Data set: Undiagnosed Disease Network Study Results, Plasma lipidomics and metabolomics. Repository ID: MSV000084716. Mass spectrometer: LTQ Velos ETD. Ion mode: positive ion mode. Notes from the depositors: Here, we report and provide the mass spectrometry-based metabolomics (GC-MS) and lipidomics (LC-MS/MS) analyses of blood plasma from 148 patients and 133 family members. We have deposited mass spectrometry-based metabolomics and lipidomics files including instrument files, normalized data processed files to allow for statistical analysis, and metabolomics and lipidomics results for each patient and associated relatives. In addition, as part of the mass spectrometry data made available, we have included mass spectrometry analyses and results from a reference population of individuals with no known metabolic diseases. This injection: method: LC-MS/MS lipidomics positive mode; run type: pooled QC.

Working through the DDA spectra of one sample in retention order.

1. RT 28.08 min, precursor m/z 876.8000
95.086	92	C7H11+
96.006	27
109.101	94	C8H13+
121.101	52	C9H13+
123.118	57	C9H15+
128.147	29
135.117	55	C10H15+
161.867	26
162.974	30
165.163	35
173.132	27
212.931	30
247.242	51	C18H31+
265.253	155	C18H33O+
275.162	29
356.134	32
409.889	32
553.383	29
577.520	999	C37H69O4+
603.536	490	C39H71O4+
Assignment: Lipid: TG 52:2 (C55H102O6, [M+NH4]+). Sum composition; the individual chains are not resolved.

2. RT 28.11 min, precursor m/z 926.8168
91.054	154	C7H7+
93.070	89	C7H9+
95.085	213	C7H11+
97.101	79	C7H13+
105.070	154	C8H9+
109.101	156	C8H13+
117.070	87	C9H9+
119.086	214	C9H11+
121.101	141	C9H13+
123.117	80	C9H15+
131.086	120	C10H11+
133.101	175	C10H13+
135.117	151	C10H15+
137.133	53	C10H17+
145.101	77	C11H13+
147.117	94	C11H15+
149.133	58	C11H17+
161.132	78	C12H17+
171.117	105	C13H15+
175.148	74	C13H19+
185.134	67	C14H17+
187.148	55	C14H19+
189.164	69	C14H21+
199.149	70	C15H19+
201.164	56	C15H21+
203.180	429	C15H23+
247.242	55	C18H31+
265.252	147	C18H33O+
269.227	175	C20H29+
287.238	126	C20H31O+
339.290	301	C21H39O3+
341.306	307	C21H41O3+
603.534	67	C39H71O4+
605.552	999	C39H73O4+
625.519	231	C41H69O4+
627.536	225	C41H71O4+
Assignment: Level 3: TG 56:5 | C59H104O6 | [M+NH4]+. Sum composition; the individual chains are not resolved.

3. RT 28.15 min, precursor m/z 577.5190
93.070	47	C7H9+
95.086	382	C7H11+
96.089	17
97.065	10
97.101	174	C7H13+
99.080	13
107.086	47	C8H11+
109.101	284	C8H13+
110.104	16
111.081	16	C7H11O+
111.117	81	C8H15+
121.101	159	C9H13+
122.105	10
123.117	148	C9H15+
125.133	27	C9H17+
135.117	171	C10H15+
136.121	14
137.133	75	C10H17+
139.112	17	C9H15O+
149.133	85	C11H17+
151.148	53	C11H19+
153.128	23	C10H17O+
163.149	35	C12H19+
165.164	51	C12H21+
177.164	18	C13H21+
179.180	12
191.180	11
221.227	26	C16H29+
239.238	135	C16H31O+
240.241	17
247.243	88	C18H31+
248.246	13
265.253	199	C18H33O+
266.257	28
313.274	11
577.521	999	precursor
Assignment: Composition C37H69O4+; not identified further.

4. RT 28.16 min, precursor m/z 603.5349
93.070	91	C7H9+
95.086	435	C7H11+
96.089	24
97.065	20	C6H9O+
97.101	259	C7H13+
99.080	20	C6H11O+
107.086	103	C8H11+
109.101	309	C8H13+
110.105	22
111.081	34	C7H11O+
111.117	132	C8H15+
113.096	18	C7H13O+
121.101	341	C9H13+
122.105	23
123.117	133	C9H15+
125.096	23	C8H13O+
125.133	29	C9H17+
135.117	377	C10H15+
136.121	29
137.133	59	C10H17+
139.112	42	C9H15O+
149.133	195	C11H17+
150.136	18
153.128	50	C10H17O+
163.149	73	C12H19+
165.164	64	C12H21+
167.144	19	C11H19O+
177.164	35	C13H21+
191.180	24	C14H23+
205.196	20	C15H25+
247.243	202	C18H31+
248.246	31
265.253	422	C18H33O+
266.257	69
339.290	29	C21H39O3+
603.536	999	precursor
Assignment: Composition C39H71O4+; not identified further.

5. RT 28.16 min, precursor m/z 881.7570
95.086	11	C7H11+
109.101	7
111.117	6
135.117	6
239.238	6
265.254	23	C18H33O+
577.520	175
578.525	10
599.502	170
600.506	9
603.536	99
625.518	116	C39H70NaO4+
626.517	6
881.758	999	precursor
Assignment: C55H102NaO6+; most likely C55H102O6 as [M+Na]+. No structure assigned.

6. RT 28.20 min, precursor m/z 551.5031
95.086	524	C7H11+
97.101	171	C7H13+
109.101	398	C8H13+
111.117	62	C8H15+
123.117	219	C9H15+
125.133	29	C9H17+
137.133	110	C10H17+
151.149	43	C11H19+
165.164	32	C12H21+
179.180	11
221.227	53	C16H29+
239.238	266	C16H31O+
551.505	999	precursor
Assignment: Composition C35H67O4+; not identified further.

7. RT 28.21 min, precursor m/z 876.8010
92.113	24
95.085	94	C7H11+
109.101	67	C8H13+
117.835	27
121.101	61	C9H13+
121.981	25
135.117	52	C10H15+
229.047	25
239.239	49
247.244	59	C18H31+
265.253	146	C18H33O+
339.289	56	C21H39O3+
425.339	42
509.990	28
577.521	999	C37H69O4+
603.536	466	C39H71O4+
618.223	28
625.325	33
626.320	30
666.113	39
667.237	30
801.975	28
Assignment: [M+NH4]+ of TG 52:2, C55H102O6 (rule-based lipid annotation). Sum composition; the individual chains are not resolved.

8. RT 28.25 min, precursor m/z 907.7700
95.085	15	C7H11+
97.101	9	C7H13+
109.101	10	C8H13+
111.117	7
121.101	9	C9H13+
123.117	6
135.117	12	C10H15+
247.244	6
265.253	25	C18H33O+
305.246	5
601.521	44	C39H69O4+
603.536	197
604.541	5
605.552	44	C39H73O4+
623.503	61	C39H68NaO4+
625.518	212
626.525	6
627.534	38
629.551	5
651.536	8
907.775	999	precursor
Assignment: C57H104NaO6+; most likely C57H104O6 as [M+Na]+. No structure assigned. Class: Glycerolipids.

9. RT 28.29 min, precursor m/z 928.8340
93.070	92	C7H9+
95.085	387	C7H11+
97.101	141	C7H13+
107.086	90	C8H11+
109.101	271	C8H13+
111.117	77	C8H15+
121.101	220	C9H13+
123.117	172	C9H15+
133.102	42	C10H13+
135.117	194	C10H15+
137.133	83	C10H17+
147.117	47	C11H15+
149.133	113	C11H17+
151.149	61	C11H19+
161.133	46	C12H17+
163.149	87	C12H19+
175.149	49	C13H19+
177.164	43	C13H21+
247.243	76	C18H31+
263.238	130	C18H31O+
265.253	243	C18H33O+
291.269	63	C20H35O+
293.285	116	C20H37O+
339.290	105	C21H39O3+
599.505	55	C39H67O4+
601.521	521	C39H69O4+
602.524	247
603.537	390	C39H71O4+
604.540	179
627.538	111	C41H71O4+
628.542	49
629.552	999	C41H73O4+
630.556	508
631.567	656	C41H75O4+
632.571	340
655.568	50	C43H75O4+
Assignment: Level 3: TG 56:4 | C59H106O6 | [M+NH4]+. Only the total of carbons and double bonds is known.

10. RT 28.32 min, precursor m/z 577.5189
93.070	66	C7H9+
95.085	550	C7H11+
97.065	14
97.101	244	C7H13+
99.080	21
107.086	74	C8H11+
109.101	396	C8H13+
111.080	20
111.117	111	C8H15+
113.097	13
121.101	230	C9H13+
123.117	201	C9H15+
125.096	14
125.132	31	C9H17+
135.117	231	C10H15+
137.133	92	C10H17+
139.112	25	C9H15O+
149.133	117	C11H17+
151.148	60	C11H19+
153.128	29	C10H17O+
163.149	45	C12H19+
165.164	57	C12H21+
167.143	15
177.164	18
179.180	14
221.227	28	C16H29+
239.237	148	C16H31O+
247.243	107	C18H31+
265.253	210	C18H33O+
313.275	16
577.520	999	precursor
Assignment: Composition C37H69O4+; not identified further.

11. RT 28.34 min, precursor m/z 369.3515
95.085	43	C7H11+
97.101	15	C7H13+
107.086	17	C8H11+
109.101	60	C8H13+
111.117	18	C8H15+
119.086	14	C9H11+
121.101	29	C9H13+
123.117	41	C9H15+
133.101	21	C10H13+
135.117	100	C10H15+
137.133	15	C10H17+
147.117	131	C11H15+
149.133	56	C11H17+
161.133	135	C12H17+
163.148	29	C12H19+
175.148	64	C13H19+
179.180	15	C13H23+
189.164	49	C14H21+
193.195	14	C14H25+
201.164	24	C15H21+
203.180	45	C15H23+
205.195	18	C15H25+
215.180	55	C16H23+
217.195	24	C16H25+
219.211	25	C16H27+
229.196	26	C17H25+
233.227	35	C17H29+
243.211	57	C18H27+
245.227	16	C18H29+
247.243	22	C18H31+
257.227	44	C19H29+
259.243	61	C19H31+
261.258	15	C19H33+
273.258	32	C20H33+ (C7H12 lost)
287.274	42	C21H35+ (C6H10 lost)
369.352	999	precursor
Assignment: Composition C27H45+; not identified further. Class: Steroids and steroid derivatives.

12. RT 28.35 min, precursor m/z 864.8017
95.085	238	C7H11+
97.101	121	C7H13+
109.101	172	C8H13+
111.117	64	C8H15+
121.101	62	C9H13+
123.117	105	C9H15+
125.132	24
135.117	63	C10H15+
137.133	67	C10H17+
149.133	25
151.149	40	C11H19+
165.165	29
239.238	78	C16H31O+
247.243	58	C18H31+
265.253	152	C18H33O+
313.275	23
327.290	38
563.505	90	C36H67O4+
565.520	999	C36H69O4+
577.520	790	C37H69O4+
591.536	873	C38H71O4+
605.550	86	C39H73O4+
Assignment: triacylglycerol; TG 51:1; C54H102O6; [M+NH4]+.

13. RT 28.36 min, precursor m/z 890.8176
95.085	114	C7H11+
97.101	71	C7H13+
109.101	100	C8H13+
111.117	43	C8H15+
121.101	54	C9H13+
123.117	41	C9H15+
135.117	61	C10H15+
137.133	21
149.133	32
151.149	21
247.242	47	C18H31+
265.253	148	C18H33O+
327.291	24
339.290	31
577.520	23
591.536	999	C38H71O4+
592.541	44
603.536	498	C39H71O4+
604.539	21
617.553	38
Assignment: Lipid: TG 53:2 (C56H104O6, [M+NH4]+). Only the total of carbons and double bonds is known.

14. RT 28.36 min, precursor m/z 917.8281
95.085	207	C7H11+
97.101	131	C7H13+
109.101	99	C8H13+
111.117	69	C8H15+
121.101	109	C9H13+
123.117	95	C9H15+
124.119	44
135.117	149	C10H15+
137.132	55
149.133	62	C11H17+
247.078	39
265.253	200	C18H33O+
266.104	37
266.256	57
280.088	41
339.289	48	C21H39O3+
339.798	38
353.931	42
431.171	45
468.938	42
475.067	37
590.515	57	C37H68NO4+
591.543	46
592.537	69
601.520	74	C39H69O4+
602.521	105
603.538	199	C39H71O4+
604.540	407
617.551	477	C40H73O4+
618.555	999
619.566	58
620.570	251
629.555	83	C41H73O4+
630.559	137
648.722	39
913.536	40
Assignment: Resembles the [M+NH4]+ spectrum of TG 53:3 (m/z 888.8015); the precursor differs by +CH3N. Ion C57H109N2O6+, neutral C57H105NO6. The formula is firmer than the structure.

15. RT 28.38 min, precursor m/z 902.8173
93.070	35
95.085	197	C7H11+
97.101	86	C7H13+
107.086	33
109.101	143	C8H13+
111.117	48	C8H15+
121.101	94	C9H13+
123.117	95	C9H15+
133.101	24
135.117	96	C10H15+
137.133	48	C10H17+
147.117	26
149.133	58	C11H17+
151.148	35
161.133	27
163.148	37
165.164	20
245.227	25
247.243	69	C18H31+
263.238	90	C18H31O+
265.253	168	C18H33O+
267.269	47	C18H35O+
337.274	26
339.290	82	C21H39O3+
341.305	40	C21H41O3+
577.521	55	C37H69O4+
579.536	29
601.520	642	C39H69O4+
603.536	999	C39H71O4+
605.552	625	C39H73O4+
629.552	75	C41H73O4+
Assignment: [M+NH4]+ of TG 54:3, C57H104O6 (rule-based lipid annotation).

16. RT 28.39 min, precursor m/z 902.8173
577.555	73	C38H73O3+
579.576	26
601.616	748
602.533	22
603.570	999	C40H75O3+
605.564	528
629.602	89
867.809	70
885.790	453	C57H105O6+ (NH3 lost)
Assignment: Composition C57H108NO6+; not identified further.

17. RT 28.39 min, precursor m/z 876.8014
93.070	26
95.086	179	C7H11+
97.101	81	C7H13+
107.086	24
109.101	156	C8H13+
111.117	48	C8H15+
121.101	97	C9H13+
123.117	85	C9H15+
135.117	81	C10H15+
137.133	56	C10H17+
149.133	49	C11H17+
151.149	30
163.149	27
165.164	24
239.238	101	C16H31O+
245.227	23
247.243	60	C18H31+
263.238	73	C18H31O+
265.253	146	C18H33O+
267.269	28
313.275	90	C19H37O3+
339.290	70	C21H39O3+
341.306	27
575.505	458	C37H67O4+
577.521	999	C37H69O4+
579.536	495	C37H71O4+
603.536	894	C39H71O4+
605.552	33
Assignment: triacylglycerol; TG 52:2; C55H102O6; [M+NH4]+.

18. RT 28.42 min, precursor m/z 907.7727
95.086	15	C7H11+
97.101	6	C7H13+
109.101	11	C8H13+
121.101	7	C9H13+
123.117	7	C9H15+
135.117	7	C10H15+
247.242	6	C18H31+
263.238	7	C18H31O+
265.253	14	C18H33O+
339.290	7	C21H39O3+
577.522	7	C37H69O4+
579.536	10
599.504	7
601.521	79
602.524	24
603.536	107
604.540	33
605.552	55	C39H73O4+
606.555	17
607.567	8
623.503	106	C39H68NaO4+
624.506	36
625.518	138
626.522	46
627.534	55
628.537	18
629.551	23
630.555	8
651.534	24	C41H72NaO4+
652.536	9
907.775	999	precursor
Assignment: C57H104NaO6+; most likely C57H104O6 as [M+Na]+. No structure assigned.
